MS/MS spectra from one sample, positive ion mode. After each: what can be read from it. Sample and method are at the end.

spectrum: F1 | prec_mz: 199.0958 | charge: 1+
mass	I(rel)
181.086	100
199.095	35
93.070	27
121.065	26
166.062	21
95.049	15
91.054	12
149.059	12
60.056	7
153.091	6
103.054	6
Ion C10H15O4+, likely [M+H]+ of C10H14O4; structure open. Likely class: Phenols. Elutes at 1.2 min.
Peaks:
  91.054 = C7H7+ (loss of C3H8O4)
  93.070 = C7H9+ (loss of C3H6O4)
  95.049 = C6H7O+ (loss of C4H8O3)
  103.054 = C8H7+ (loss of C2H8O4)
  121.065 = C8H9O+ (loss of C2H6O3)
  149.059 = C9H9O2+ (loss of CH6O2)
  153.091 = C9H13O2+ (loss of CH2O2)
  166.062 = C9H10O3+•
  181.086 = C10H13O3+ (loss of H2O)
  199.095 = C10H15O4+ (precursor)

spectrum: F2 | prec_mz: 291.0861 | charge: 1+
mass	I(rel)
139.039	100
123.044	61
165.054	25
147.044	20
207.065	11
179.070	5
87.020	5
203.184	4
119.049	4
Level 2: epicatechin | C15H14O6 | [M+H]+ | Oc1cc(O)c2c(c1)OC(c1ccc(O)c(O)c1)C(O)C2 Could also be 3`,4,4`,5,7-Pentahydroxyflavan (Oc1cc(O)c2c(c1)OC(c1ccc(O)c(O)c1)CC2O). (Phenylpropanoids and polyketides > Flavonoids). Elutes at 1.2 min.
Peaks:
  119.049 = C8H7O+ (loss of C7H8O5)
  123.044 = C7H7O2+ (loss of C8H8O4)
  139.039 = C7H7O3+ (loss of C8H8O3)
  147.044 = C9H7O2+ (loss of C6H8O4)
  165.054 = C9H9O3+ (loss of C6H6O3)
  179.070 = C10H11O3+ (loss of C5H4O3)
  207.065 = C11H11O4+ (loss of C4H4O2)

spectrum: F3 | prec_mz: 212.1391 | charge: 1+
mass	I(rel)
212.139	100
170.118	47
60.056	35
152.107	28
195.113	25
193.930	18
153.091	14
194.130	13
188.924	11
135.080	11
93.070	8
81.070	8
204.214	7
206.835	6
Composition C10H18N3O2+; not identified further. Elutes at 1.3 min.
Ranked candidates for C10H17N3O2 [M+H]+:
  NC1=NCC2CCCCC2(CC(=O)O)N1, p=5%
  N=C(N)N1C2CCC1CC(CC(=O)O)C2 (in silico), p=5%
  NC(N)=NCC1(CC(=O)O)CC=CCC1 (in silico), p=4%
  other, p=86%
Peaks:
  81.070 = C6H9+ (loss of C4H9N3O2)
  93.070 = C7H9+ (loss of C3H9N3O2)
  135.080 = C9H11O+ (loss of CH7N3O)
  152.107 = C9H14NO+ (loss of CH4N2O)
  153.091 = C9H13O2+ (loss of CH5N3)
  170.118 = C9H16NO2+ (loss of CH2N2)
  194.130 = C10H16N3O+ (loss of H2O)
  195.113 = C10H15N2O2+ (loss of NH3)
  212.139 = C10H18N3O2+ (precursor)

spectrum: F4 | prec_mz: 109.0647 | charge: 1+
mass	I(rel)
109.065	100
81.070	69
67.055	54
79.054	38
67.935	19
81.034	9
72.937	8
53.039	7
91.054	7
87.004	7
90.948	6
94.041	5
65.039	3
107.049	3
Composition C7H9O+; not identified further. Elutes at 1.3 min.
Peaks:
  53.039 = C4H5+ (loss of C3H4O)
  65.039 = C5H5+ (loss of C2H4O)
  67.055 = C5H7+ (loss of C2H2O)
  79.054 = C6H7+ (loss of CH2O)
  81.034 = C5H5O+ (loss of C2H4)
  81.070 = C6H9+ (loss of CO)
  91.054 = C7H7+ (loss of H2O)
  109.065 = C7H9O+ (precursor)

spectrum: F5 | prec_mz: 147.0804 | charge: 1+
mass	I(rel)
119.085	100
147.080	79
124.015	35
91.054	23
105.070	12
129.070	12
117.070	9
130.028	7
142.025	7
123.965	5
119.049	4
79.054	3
Composition C10H11O+; not identified further. Elutes at 1.3 min.
Peaks:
  91.054 = C7H7+ (loss of C3H4O)
  105.070 = C8H9+ (loss of C2H2O)
  117.070 = C9H9+ (loss of CH2O)
  119.085 = C9H11+ (loss of CO)
  129.070 = C10H9+ (loss of H2O)
  147.080 = C10H11O+ (precursor)

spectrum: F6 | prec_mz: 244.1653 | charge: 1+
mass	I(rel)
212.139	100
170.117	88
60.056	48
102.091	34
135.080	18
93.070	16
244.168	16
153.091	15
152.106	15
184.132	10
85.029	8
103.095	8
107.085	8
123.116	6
Tentative composition C11H22N3O3+. Elutes at 1.4 min.
Peaks:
  85.029 = C4H5O2+ (loss of C7H17N3O)
  93.070 = C7H9+ (loss of C4H13N3O3)
  102.091 = C5H12NO+ (loss of C6H10N2O2)
  107.085 = C8H11+ (loss of C3H11N3O3)
  123.116 = C9H15+ (loss of C2H7N3O3)
  135.080 = C9H11O+ (loss of C2H11N3O2)
  152.106 = C9H14NO+ (loss of C2H8N2O2)
  153.091 = C9H13O2+ (loss of C2H9N3O)
  170.117 = C9H16NO2+ (loss of C2H6N2O)
  184.132 = C10H18NO2+ (loss of CH4N2O)
  212.139 = C10H18N3O2+ (loss of CH4O)

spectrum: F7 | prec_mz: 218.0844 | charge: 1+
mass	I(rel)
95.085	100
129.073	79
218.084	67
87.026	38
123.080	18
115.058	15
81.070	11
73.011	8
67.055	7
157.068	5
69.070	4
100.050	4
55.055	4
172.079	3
Composition C9H16NO3S+; not identified further. Elutes at 1.4 min.
Peaks:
  67.055 = C5H7+ (loss of C4H9NO3S)
  69.070 = C5H9+ (loss of C4H7NO3S)
  73.011 = C3H5S+ (loss of C6H11NO3)
  81.070 = C6H9+ (loss of C3H7NO3S)
  87.026 = C4H7S+ (loss of C5H9NO3)
  95.085 = C7H11+ (loss of C2H5NO3S)
  115.058 = C6H11S+ (loss of C3H5NO3)
  123.080 = C8H11O+ (loss of CH5NO2S)
  129.073 = C7H13S+ (loss of C2H3NO3)
  157.068 = C8H13OS+ (loss of CH3NO2)
  218.084 = C9H16NO3S+ (precursor)

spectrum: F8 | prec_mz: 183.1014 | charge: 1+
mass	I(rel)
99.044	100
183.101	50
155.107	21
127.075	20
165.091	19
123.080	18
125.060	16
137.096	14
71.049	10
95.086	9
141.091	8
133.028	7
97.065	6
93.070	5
Composition C10H15O3+; not identified further. Elutes at 1.5 min.
Peaks:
  71.049 = C4H7O+ (loss of C6H8O2)
  93.070 = C7H9+ (loss of C3H6O3)
  95.086 = C7H11+ (loss of C3H4O3)
  97.065 = C6H9O+ (loss of C4H6O2)
  99.044 = C5H7O2+ (loss of C5H8O)
  123.080 = C8H11O+ (loss of C2H4O2)
  125.060 = C7H9O2+ (loss of C3H6O)
  127.075 = C7H11O2+ (loss of C3H4O)
  137.096 = C9H13O+ (loss of CH2O2)
  141.091 = C8H13O2+ (loss of C2H2O)
  155.107 = C9H15O2+ (loss of CO)
  165.091 = C10H13O2+ (loss of H2O)
  183.101 = C10H15O3+ (precursor)

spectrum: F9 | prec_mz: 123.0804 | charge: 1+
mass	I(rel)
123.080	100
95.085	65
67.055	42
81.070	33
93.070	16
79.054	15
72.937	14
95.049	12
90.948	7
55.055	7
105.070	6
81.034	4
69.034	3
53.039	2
Composition C8H11O+; not identified further. Elutes at 1.5 min.
Peaks:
  55.055 = C4H7+ (loss of C4H4O)
  67.055 = C5H7+ (loss of C3H4O)
  69.034 = C4H5O+ (loss of C4H6)
  79.054 = C6H7+ (loss of C2H4O)
  81.034 = C5H5O+ (loss of C3H6)
  81.070 = C6H9+ (loss of C2H2O)
  93.070 = C7H9+ (loss of CH2O)
  95.049 = C6H7O+ (loss of C2H4)
  95.085 = C7H11+ (loss of CO)
  105.070 = C8H9+ (loss of H2O)
  123.080 = C8H11O+ (precursor)

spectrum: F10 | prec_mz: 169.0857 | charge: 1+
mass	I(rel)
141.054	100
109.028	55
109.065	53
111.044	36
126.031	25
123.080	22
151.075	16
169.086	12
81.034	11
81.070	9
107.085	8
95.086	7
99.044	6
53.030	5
Composition C9H13O3+; not identified further. Elutes at 1.5 min.
Peaks:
  81.034 = C5H5O+ (loss of C4H8O2)
  81.070 = C6H9+ (loss of C3H4O3)
  95.086 = C7H11+ (loss of C2H2O3)
  99.044 = C5H7O2+ (loss of C4H6O)
  107.085 = C8H11+ (loss of CH2O3)
  109.028 = C6H5O2+ (loss of C3H8O)
  109.065 = C7H9O+ (loss of C2H4O2)
  111.044 = C6H7O2+ (loss of C3H6O)
  123.080 = C8H11O+ (loss of CH2O2)
  126.031 = C6H6O3+•
  141.054 = C7H9O3+ (loss of C2H4)
  151.075 = C9H11O2+ (loss of H2O)
  169.086 = C9H13O3+ (precursor)

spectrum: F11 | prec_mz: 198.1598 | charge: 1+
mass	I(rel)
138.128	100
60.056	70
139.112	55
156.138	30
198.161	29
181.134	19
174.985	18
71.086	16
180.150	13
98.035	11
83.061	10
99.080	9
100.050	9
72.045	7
Composition C10H20N3O+; not identified further. Elutes at 1.5 min.
Peaks:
  71.086 = C5H11+ (loss of C5H9N3O)
  72.045 = C3H6NO+ (loss of C7H14N2)
  83.061 = C4H7N2+ (loss of C6H13NO)
  98.035 = C3H4N3O+ (loss of C7H16)
  99.080 = C6H11O+ (loss of C4H9N3)
  100.050 = C3H6N3O+ (loss of C7H14)
  138.128 = C9H16N+ (loss of CH4N2O)
  139.112 = C9H15O+ (loss of CH5N3)
  156.138 = C9H18NO+ (loss of CH2N2)
  180.150 = C10H18N3+ (loss of H2O)
  181.134 = C10H17N2O+ (loss of NH3)
  198.161 = C10H20N3O+ (precursor)

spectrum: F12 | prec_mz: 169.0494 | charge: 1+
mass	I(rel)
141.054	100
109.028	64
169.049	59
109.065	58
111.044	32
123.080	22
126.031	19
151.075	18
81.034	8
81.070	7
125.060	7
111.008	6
Composition C8H9O4+; not identified further. Elutes at 1.5 min.
Peaks:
  81.034 = C5H5O+ (loss of C3H4O3)
  81.070 = C6H9+ (loss of C2O4)
  109.028 = C6H5O2+ (loss of C2H4O2)
  111.008 = C5H3O3+ (loss of C3H6O)
  111.044 = C6H7O2+ (loss of C2H2O2)
  125.060 = C7H9O2+ (loss of CO2)
  126.031 = C6H6O3+•
  141.054 = C7H9O3+ (loss of CO)
  169.049 = C8H9O4+ (precursor)

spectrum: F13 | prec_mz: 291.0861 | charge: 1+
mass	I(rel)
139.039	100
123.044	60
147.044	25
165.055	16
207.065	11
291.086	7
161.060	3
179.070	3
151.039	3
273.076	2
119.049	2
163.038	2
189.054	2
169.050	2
C15H14O6, seen as [M+H]+. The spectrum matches epicatechin, c1(C2Oc3cc(O)cc(O)c3CC2O)ccc(O)c(O)c1 (MSI level 2). Alternative with the same formula: 3`,4,4`,5,7-Pentahydroxyflavan (Oc1cc(O)c2c(c1)OC(c1ccc(O)c(O)c1)CC2O). Elutes at 1.6 min.
Peaks:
  119.049 = C8H7O+ (loss of C7H8O5)
  123.044 = C7H7O2+ (loss of C8H8O4)
  139.039 = C7H7O3+ (loss of C8H8O3)
  147.044 = C9H7O2+ (loss of C6H8O4)
  151.039 = C8H7O3+ (loss of C7H8O3)
  161.060 = C10H9O2+ (loss of C5H6O4)
  163.038 = C9H7O3+ (loss of C6H8O3)
  165.055 = C9H9O3+ (loss of C6H6O3)
  169.050 = C8H9O4+ (loss of C7H6O2)
  179.070 = C10H11O3+ (loss of C5H4O3)
  189.054 = C11H9O3+ (loss of C4H6O3)
  207.065 = C11H11O4+ (loss of C4H4O2)
  273.076 = C15H13O5+ (loss of H2O)
  291.086 = C15H15O6+ (precursor)

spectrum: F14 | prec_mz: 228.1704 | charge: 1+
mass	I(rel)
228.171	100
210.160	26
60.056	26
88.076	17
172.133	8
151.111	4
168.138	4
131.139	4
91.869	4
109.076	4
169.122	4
Ion C11H22N3O2+, likely [M+H]+ of C11H21N3O2; structure open. Elutes at 1.6 min.
Peaks:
  88.076 = C4H10NO+ (loss of C7H12N2O)
  109.076 = C6H9N2+ (loss of C5H13NO2)
  151.111 = C10H15O+ (loss of CH7N3O)
  168.138 = C10H18NO+ (loss of CH4N2O)
  169.122 = C10H17O2+ (loss of CH5N3)
  172.133 = C9H18NO2+ (loss of C2H4N2)
  210.160 = C11H20N3O+ (loss of H2O)
  228.171 = C11H22N3O2+ (precursor)

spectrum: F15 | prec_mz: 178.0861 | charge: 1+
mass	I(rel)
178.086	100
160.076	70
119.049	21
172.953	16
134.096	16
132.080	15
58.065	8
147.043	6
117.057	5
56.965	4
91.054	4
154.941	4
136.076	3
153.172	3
Composition C10H12NO2+; not identified further. Elutes at 1.7 min.
Peaks:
  58.065 = C3H8N+ (loss of C7H4O2)
  91.054 = C7H7+ (loss of C3H5NO2)
  119.049 = C8H7O+ (loss of C2H5NO)
  132.080 = C9H10N+ (loss of CH2O2)
  134.096 = C9H12N+ (loss of CO2)
  136.076 = C8H10NO+ (loss of C2H2O)
  147.043 = C9H7O2+ (loss of CH5N)
  160.076 = C10H10NO+ (loss of H2O)
  178.086 = C10H12NO2+ (precursor)

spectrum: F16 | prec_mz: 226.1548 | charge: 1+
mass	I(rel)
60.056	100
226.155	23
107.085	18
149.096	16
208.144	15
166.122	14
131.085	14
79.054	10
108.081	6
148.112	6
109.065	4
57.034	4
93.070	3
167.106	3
Ion C11H20N3O2+, likely [M+H]+ of C11H19N3O2; structure open. Elutes at 1.8 min.
Peaks:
  79.054 = C6H7+ (loss of C5H13N3O2)
  107.085 = C8H11+ (loss of C3H9N3O2)
  108.081 = C7H10N+ (loss of C4H10N2O2)
  109.065 = C7H9O+ (loss of C4H11N3O)
  131.085 = C10H11+ (loss of CH9N3O2)
  148.112 = C10H14N+ (loss of CH6N2O2)
  149.096 = C10H13O+ (loss of CH7N3O)
  166.122 = C10H16NO+ (loss of CH4N2O)
  208.144 = C11H18N3O+ (loss of H2O)
  226.155 = C11H20N3O2+ (precursor)

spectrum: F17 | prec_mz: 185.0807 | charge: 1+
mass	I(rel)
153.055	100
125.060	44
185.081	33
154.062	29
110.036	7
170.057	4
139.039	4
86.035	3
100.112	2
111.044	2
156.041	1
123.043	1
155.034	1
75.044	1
[M+H]+ of 3,4,5-Trimethoxyphenol (C9H12O4); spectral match. COc1cc(O)cc(OC)c1OC. Belongs to Benzenoids > Phenols. Elutes at 1.8 min.
Peaks:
  75.044 = C3H7O2+ (loss of C6H6O2)
  111.044 = C6H7O2+ (loss of C3H6O2)
  123.043 = C7H7O2+ (loss of C2H6O2)
  125.060 = C7H9O2+ (loss of C2H4O2)
  139.039 = C7H7O3+ (loss of C2H6O)
  153.055 = C8H9O3+ (loss of CH4O)
  154.062 = C8H10O3+•
  155.034 = C7H7O4+ (loss of C2H6)
  185.081 = C9H13O4+ (precursor)

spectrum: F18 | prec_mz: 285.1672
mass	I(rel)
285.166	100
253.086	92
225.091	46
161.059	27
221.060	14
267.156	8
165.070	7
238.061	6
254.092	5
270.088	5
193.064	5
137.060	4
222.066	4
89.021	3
No annotation. Elutes at 1.8 min.

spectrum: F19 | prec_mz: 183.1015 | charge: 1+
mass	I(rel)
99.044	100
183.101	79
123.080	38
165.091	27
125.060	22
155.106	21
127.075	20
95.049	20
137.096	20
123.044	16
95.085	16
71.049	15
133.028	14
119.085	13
Composition C10H15O3+; not identified further. Elutes at 1.8 min.
Peaks:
  71.049 = C4H7O+ (loss of C6H8O2)
  95.049 = C6H7O+ (loss of C4H8O2)
  95.085 = C7H11+ (loss of C3H4O3)
  99.044 = C5H7O2+ (loss of C5H8O)
  119.085 = C9H11+ (loss of CH2O2 + H2O)
  123.044 = C7H7O2+ (loss of C3H8O)
  123.080 = C8H11O+ (loss of C2H4O2)
  125.060 = C7H9O2+ (loss of C3H6O)
  127.075 = C7H11O2+ (loss of C3H4O)
  137.096 = C9H13O+ (loss of CH2O2)
  155.106 = C9H15O2+ (loss of CO)
  165.091 = C10H13O2+ (loss of H2O)
  183.101 = C10H15O3+ (precursor)

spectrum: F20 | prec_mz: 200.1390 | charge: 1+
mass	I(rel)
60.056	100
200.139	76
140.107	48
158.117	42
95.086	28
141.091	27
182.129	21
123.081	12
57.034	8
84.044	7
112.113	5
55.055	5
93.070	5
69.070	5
Composition C9H18N3O2+; not identified further. Elutes at 1.9 min.
Peaks:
  55.055 = C4H7+ (loss of C5H11N3O2)
  57.034 = C3H5O+ (loss of C6H13N3O)
  69.070 = C5H9+ (loss of C4H9N3O2)
  84.044 = C4H6NO+ (loss of C5H12N2O)
  93.070 = C7H9+ (loss of C2H9N3O2)
  95.086 = C7H11+ (loss of C2H7N3O2)
  112.113 = C7H14N+ (loss of C2H4N2O2)
  123.081 = C8H11O+ (loss of CH7N3O)
  140.107 = C8H14NO+ (loss of CH4N2O)
  141.091 = C8H13O2+ (loss of CH5N3)
  158.117 = C8H16NO2+ (loss of CH2N2)
  182.129 = C9H16N3O+ (loss of H2O)
  200.139 = C9H18N3O2+ (precursor)

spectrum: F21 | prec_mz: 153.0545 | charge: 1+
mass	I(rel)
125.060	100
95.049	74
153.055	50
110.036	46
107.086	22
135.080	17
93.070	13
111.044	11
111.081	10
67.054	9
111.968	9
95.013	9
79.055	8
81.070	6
Composition C8H9O3+; not identified further. Elutes at 1.9 min.
Peaks:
  67.054 = C5H7+ (loss of C3H2O3)
  79.055 = C6H7+ (loss of C2H2O3)
  81.070 = C6H9+ (loss of C2O3)
  95.013 = C5H3O2+ (loss of C3H6O)
  95.049 = C6H7O+ (loss of C2H2O2)
  110.036 = C6H6O2+•
  111.044 = C6H7O2+ (loss of C2H2O)
  125.060 = C7H9O2+ (loss of CO)
  153.055 = C8H9O3+ (precursor)

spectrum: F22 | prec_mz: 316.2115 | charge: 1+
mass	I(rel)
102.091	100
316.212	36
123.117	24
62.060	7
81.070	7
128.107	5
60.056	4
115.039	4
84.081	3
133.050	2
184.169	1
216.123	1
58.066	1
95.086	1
Ion C16H30NO5+, likely [M+H]+ of C16H29NO5; structure open. Likely class: Fatty Acyls. Elutes at 1.9 min.
Ranked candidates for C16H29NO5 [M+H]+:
  COC(=O)CCC(=O)OCCN1C(C)(C)CC(O)CC1(C)C, p=11%
  CC1(C)CC(OC(=O)CCCC(=O)O)CC(C)(C)N1CCO (in silico), p=3%
  COC(=O)CCC(=O)OC1CC(C)(C)N(CCO)C(C)(C)C1 (in silico), p=3%
  other, p=83%
Peaks:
  62.060 = C2H8NO+
  81.070 = C6H9+
  102.091 = C5H12NO+
  115.039 = C5H7O3+
  123.117 = C9H15+ (loss of C7H15NO5)
  128.107 = C7H14NO+ (loss of C9H16O4)
  316.212 = C16H30NO5+ (precursor)

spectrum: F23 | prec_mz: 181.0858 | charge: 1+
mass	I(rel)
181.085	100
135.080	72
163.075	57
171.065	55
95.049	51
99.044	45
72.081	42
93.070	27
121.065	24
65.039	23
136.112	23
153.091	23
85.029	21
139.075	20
Composition C10H13O3+; not identified further. Elutes at 2.0 min.
Peaks:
  65.039 = C5H5+ (loss of C5H8O3)
  85.029 = C4H5O2+ (loss of C6H8O)
  93.070 = C7H9+ (loss of C3H4O3)
  95.049 = C6H7O+ (loss of C4H6O2)
  99.044 = C5H7O2+ (loss of C5H6O)
  121.065 = C8H9O+ (loss of C2H4O2)
  135.080 = C9H11O+ (loss of CH2O2)
  139.075 = C8H11O2+ (loss of C2H2O)
  153.091 = C9H13O2+ (loss of CO)
  163.075 = C10H11O2+ (loss of H2O)
  181.085 = C10H13O3+ (precursor)

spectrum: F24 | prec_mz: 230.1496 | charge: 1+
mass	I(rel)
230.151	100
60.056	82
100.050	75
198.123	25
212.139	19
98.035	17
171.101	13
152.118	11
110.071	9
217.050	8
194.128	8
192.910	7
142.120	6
Composition C10H20N3O3+; not identified further. Elutes at 2.0 min.
Peaks:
  98.035 = C3H4N3O+ (loss of C7H16O2)
  100.050 = C3H6N3O+ (loss of C7H14O2)
  110.071 = C5H8N3+ (loss of C5H12O3)
  152.118 = C8H14N3+ (loss of C2H6O3)
  171.101 = C9H15O3+ (loss of CH5N3)
  194.128 = C10H16N3O+ (loss of 2 H2O)
  198.123 = C9H16N3O2+ (loss of CH4O)
  212.139 = C10H18N3O2+ (loss of H2O)
  230.151 = C10H20N3O3+ (precursor)

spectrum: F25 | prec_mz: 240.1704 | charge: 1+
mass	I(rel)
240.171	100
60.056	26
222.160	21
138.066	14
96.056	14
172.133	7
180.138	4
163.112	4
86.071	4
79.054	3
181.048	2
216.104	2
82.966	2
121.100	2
Ion C12H22N3O2+, likely [M+H]+ of C12H21N3O2; structure open. Elutes at 2.1 min.
Ranked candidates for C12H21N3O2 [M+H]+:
  CCCn1cnc(CC(CCCN)C(=O)O)c1, p=36%
  CC(C)C=CCCC(C(=O)O)C1CN=C(N)N1, p=9%
  other, p=55%
Peaks:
  79.054 = C6H7+ (loss of C6H15N3O2)
  86.071 = C3H8N3+ (loss of C9H14O2)
  96.056 = C4H6N3+ (loss of C8H16O2)
  121.100 = C9H13+ (loss of C3H9N3O2)
  138.066 = C6H8N3O+ (loss of C6H14O)
  163.112 = C11H15O+ (loss of CH7N3O)
  172.133 = C9H18NO2+ (loss of C3H4N2)
  180.138 = C11H18NO+ (loss of CH4N2O)
  222.160 = C12H20N3O+ (loss of H2O)
  240.171 = C12H22N3O2+ (precursor)

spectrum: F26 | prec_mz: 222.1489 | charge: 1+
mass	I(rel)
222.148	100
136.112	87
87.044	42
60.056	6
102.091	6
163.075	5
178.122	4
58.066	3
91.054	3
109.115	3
Composition C13H20NO2+; not identified further. Elutes at 2.1 min.
Peaks:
  58.066 = C3H8N+ (loss of C10H12O2)
  87.044 = C4H7O2+ (loss of C9H13N)
  102.091 = C5H12NO+ (loss of C8H8O)
  136.112 = C9H14N+ (loss of C4H6O2)
  163.075 = C10H11O2+ (loss of C3H9N)
  178.122 = C11H16NO+ (loss of C2H4O)
  222.148 = C13H20NO2+ (precursor)

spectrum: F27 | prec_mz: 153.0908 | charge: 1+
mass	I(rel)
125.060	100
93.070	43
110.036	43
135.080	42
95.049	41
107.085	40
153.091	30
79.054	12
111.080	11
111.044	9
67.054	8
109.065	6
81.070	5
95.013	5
Composition C9H13O2+; not identified further. Elutes at 2.1 min.
Ranked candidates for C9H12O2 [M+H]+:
  4-(5-methyl-2-furanyl)-2-butanone, CC(=O)CCc1ccc(C)o1, p=9%
  4-(2'-furyl-5'-methyl)-butan-2-one, CC(=O)CCCc1ccco1, p=6%
  other, p=85%
Peaks:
  67.054 = C5H7+ (loss of C4H6O2)
  79.054 = C6H7+ (loss of C3H6O2)
  81.070 = C6H9+ (loss of C3H4O2)
  93.070 = C7H9+ (loss of C2H4O2)
  95.013 = C5H3O2+ (loss of C4H10)
  95.049 = C6H7O+ (loss of C3H6O)
  107.085 = C8H11+ (loss of CH2O2)
  109.065 = C7H9O+ (loss of C2H4O)
  110.036 = C6H6O2+•
  111.044 = C6H7O2+ (loss of C3H6)
  111.080 = C7H11O+ (loss of C2H2O)
  125.060 = C7H9O2+ (loss of C2H4)
  135.080 = C9H11O+ (loss of H2O)
  153.091 = C9H13O2+ (precursor)

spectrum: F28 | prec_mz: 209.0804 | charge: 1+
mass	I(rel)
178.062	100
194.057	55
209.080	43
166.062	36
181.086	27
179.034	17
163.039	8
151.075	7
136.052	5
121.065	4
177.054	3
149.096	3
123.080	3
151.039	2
Composition C11H13O4+; not identified further. Elutes at 2.1 min.
Peaks:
  121.065 = C8H9O+ (loss of C3H4O3)
  151.075 = C9H11O2+ (loss of C2H2O2)
  163.039 = C9H7O3+ (loss of C2H6O)
  166.062 = C9H10O3+•
  178.062 = C10H10O3+•
  179.034 = C9H7O4+ (loss of C2H6)
  181.086 = C10H13O3+ (loss of CO)
  194.057 = C10H10O4+•
  209.080 = C11H13O4+ (precursor)

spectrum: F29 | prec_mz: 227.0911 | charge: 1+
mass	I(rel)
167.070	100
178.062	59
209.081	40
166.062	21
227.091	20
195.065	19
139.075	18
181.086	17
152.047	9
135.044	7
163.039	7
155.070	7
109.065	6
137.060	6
Ion C11H15O5+, likely [M+H]+ of C11H14O5; structure open. Elutes at 2.1 min.
Peaks:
  109.065 = C7H9O+ (loss of C4H6O4)
  135.044 = C8H7O2+ (loss of C3H8O3)
  137.060 = C8H9O2+ (loss of C3H6O3)
  139.075 = C8H11O2+ (loss of C3H4O3)
  155.070 = C8H11O3+ (loss of C3H4O2)
  163.039 = C9H7O3+ (loss of C2H8O2)
  166.062 = C9H10O3+•
  167.070 = C9H11O3+ (loss of C2H4O2)
  178.062 = C10H10O3+•
  181.086 = C10H13O3+ (loss of CH2O2)
  195.065 = C10H11O4+ (loss of CH4O)
  209.081 = C11H13O4+ (loss of H2O)
  227.091 = C11H15O5+ (precursor)

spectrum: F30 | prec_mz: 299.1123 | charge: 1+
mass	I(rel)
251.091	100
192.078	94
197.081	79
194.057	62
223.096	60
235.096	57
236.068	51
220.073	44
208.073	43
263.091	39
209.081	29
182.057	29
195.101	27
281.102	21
Composition C14H19O7+; not identified further. Elutes at 2.1 min.
Peaks:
  182.057 = C9H10O4+•
  192.078 = C11H12O3+•
  194.057 = C10H10O4+•
  195.101 = C11H15O3+ (loss of C3H4O4)
  197.081 = C10H13O4+ (loss of C4H6O3)
  208.073 = C11H12O4+•
  209.081 = C11H13O4+ (loss of C3H6O3)
  220.073 = C12H12O4+•
  223.096 = C12H15O4+ (loss of C2H4O3)
  235.096 = C13H15O4+ (loss of CH2O2 + H2O)
  236.068 = C12H12O5+•
  251.091 = C13H15O5+ (loss of CH4O2)
  263.091 = C14H15O5+ (loss of 2 H2O)
  281.102 = C14H17O6+ (loss of H2O)

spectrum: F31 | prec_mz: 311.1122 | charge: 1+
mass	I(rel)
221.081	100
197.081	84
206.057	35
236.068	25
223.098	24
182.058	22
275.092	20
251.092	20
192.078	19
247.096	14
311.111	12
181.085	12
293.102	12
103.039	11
Composition C15H19O7+; not identified further. Elutes at 2.1 min.
Peaks:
  103.039 = C4H7O3+
  181.085 = C10H13O3+ (loss of C5H6O4)
  182.058 = C9H10O4+•
  192.078 = C11H12O3+•
  197.081 = C10H13O4+ (loss of C5H6O3)
  206.057 = C11H10O4+•
  221.081 = C12H13O4+ (loss of C3H6O3)
  236.068 = C12H12O5+•
  247.096 = C14H15O4+ (loss of CH2O2 + H2O)
  251.092 = C13H15O5+ (loss of C2H4O2)
  275.092 = C15H15O5+ (loss of 2 H2O)
  293.102 = C15H17O6+ (loss of H2O)
  311.111 = C15H19O7+ (precursor)

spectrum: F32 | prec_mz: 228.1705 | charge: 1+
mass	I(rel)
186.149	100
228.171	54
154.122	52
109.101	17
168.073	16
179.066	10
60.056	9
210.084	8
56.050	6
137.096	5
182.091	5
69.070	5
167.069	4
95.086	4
Composition C11H22N3O2+; not identified further. Elutes at 2.2 min.
Peaks:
  56.050 = C3H6N+ (loss of C8H16N2O2)
  69.070 = C5H9+ (loss of C6H13N3O2)
  95.086 = C7H11+ (loss of C4H11N3O2)
  109.101 = C8H13+ (loss of C3H9N3O2)
  137.096 = C9H13O+ (loss of C2H9N3O)
  154.122 = C9H16NO+ (loss of C2H6N2O)
  186.149 = C10H20NO2+ (loss of CH2N2)
  228.171 = C11H22N3O2+ (precursor)

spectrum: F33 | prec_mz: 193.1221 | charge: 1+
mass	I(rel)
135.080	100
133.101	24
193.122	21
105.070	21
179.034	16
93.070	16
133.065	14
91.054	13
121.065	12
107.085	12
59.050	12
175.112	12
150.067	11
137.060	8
Composition C12H17O2+; not identified further. Elutes at 2.2 min.
Peaks:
  59.050 = C3H7O+ (loss of C9H10O)
  91.054 = C7H7+ (loss of C5H10O2)
  93.070 = C7H9+ (loss of C5H8O2)
  105.070 = C8H9+ (loss of C4H8O2)
  107.085 = C8H11+ (loss of C4H6O2)
  121.065 = C8H9O+ (loss of C4H8O)
  133.065 = C9H9O+ (loss of C3H8O)
  133.101 = C10H13+ (loss of C2H4O2)
  135.080 = C9H11O+ (loss of C3H6O)
  137.060 = C8H9O2+ (loss of C4H8)
  150.067 = C9H10O2+•
  175.112 = C12H15O+ (loss of H2O)
  193.122 = C12H17O2+ (precursor)

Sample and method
Source given for the study: environmental samples
Mass spectrometer: Q Exactive
Method: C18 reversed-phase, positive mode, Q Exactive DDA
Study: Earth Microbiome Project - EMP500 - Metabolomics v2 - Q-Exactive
